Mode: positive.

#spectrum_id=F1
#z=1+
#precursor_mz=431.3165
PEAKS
81.0700 (417) C6H9+
95.0855 (556) C7H11+
145.1013 (399) C11H13+
147.1168 (377) C11H15+
159.1163 (562) C12H15+
165.0909 (538) C10H13O2+
255.2117 (510) C19H27+
271.2050 (462) C19H27O+
395.2937 (490) C27H39O2+
413.3050 (999) C27H41O3+
END
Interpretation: Composition C27H43O4+; not identified further. Observed at 212 s.

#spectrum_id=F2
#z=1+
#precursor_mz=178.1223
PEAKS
58.0656 (181) C3H8N+
91.0542 (109) C7H7+
119.0491 (450) C8H7O+
120.0524 (38)
178.1226 (999) C11H16NO+ precursor
END
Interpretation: Composition C11H16NO+; not identified further. Likely class: Benzene and substituted derivatives. Observed at 211 s.
Ranked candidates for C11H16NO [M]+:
  (3-formylphenyl)methyl-trimethylazanium, C[N+](C)(C)Cc1cccc(C=O)c1: 0.34
  (2-formylphenyl)methyl-trimethylazanium, C[N+](C)(C)Cc1ccccc1C=O: 0.27
  trimethyl(phenacyl)azanium, C[N+](C)(C)CC(=O)c1ccccc1: 0.16
  (4-formylphenyl)methyl-trimethylazanium, C[N+](C)(C)Cc1ccc(C=O)cc1: 0.04
  something else: 0.19

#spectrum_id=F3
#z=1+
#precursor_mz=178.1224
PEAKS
58.0656 (197) C3H8N+
91.0542 (95) C7H7+
119.0491 (457) C8H7O+
120.0525 (46)
178.1226 (999) C11H16NO+ precursor
END
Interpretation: Composition C11H16NO+; not identified further. Likely class: Benzene and substituted derivatives. Observed at 222 s.
Ranked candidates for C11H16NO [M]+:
  (3-formylphenyl)methyl-trimethylazanium, C[N+](C)(C)Cc1cccc(C=O)c1: 0.34
  (2-formylphenyl)methyl-trimethylazanium, C[N+](C)(C)Cc1ccccc1C=O: 0.27
  trimethyl(phenacyl)azanium, C[N+](C)(C)CC(=O)c1ccccc1: 0.16
  (4-formylphenyl)methyl-trimethylazanium, C[N+](C)(C)Cc1ccc(C=O)cc1: 0.04
  something else: 0.19

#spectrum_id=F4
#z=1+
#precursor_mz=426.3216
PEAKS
145.1014 (49) C11H13+
147.1169 (47) C11H15+
159.1169 (74) C12H15+
213.1636 (63) C16H21+
245.1537 (70)
337.2533 (67) C24H33O+
355.2633 (999) C24H35O2+
356.2665 (302)
373.2740 (327) C24H37O3+
374.2773 (112)
END
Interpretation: Level 2: cholic acid | C24H40O5 | [M+NH4]+ | CC(CCC(=O)O)C1CCC2C3C(O)CC4CC(O)CCC4(C)C3CC(O)C12C. (Steroids and steroid derivatives). Observed at 224 s.

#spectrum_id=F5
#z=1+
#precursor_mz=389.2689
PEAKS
95.0857 (212) C7H11+
107.0856 (214) C8H11+
121.1012 (184) C9H13+
157.1014 (185) C12H13+
159.1170 (191) C12H15+
335.2363 (358) C24H31O+
353.2478 (999) C24H33O2+
354.2513 (316)
371.2584 (736) C24H35O3+
389.2701 (188) C24H37O4+ precursor
END
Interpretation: Composition C24H37O4+; not identified further. Observed at 228 s.

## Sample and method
Species: Mus musculus
Acquired on: Q Exactive
Preparation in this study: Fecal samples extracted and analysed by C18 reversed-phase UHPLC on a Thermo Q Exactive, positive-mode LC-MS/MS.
Material: feces
Strain: C57BL/6N
Medium: high-fat diet
Treatment: sleep disruption
Latitude and longitude as deposited: 42.06 N, 87.67 W
Time: before sleep disruption
Method: C18 RP UHPLC, Q Exactive, positive mode
Project: ONR MouseStudy
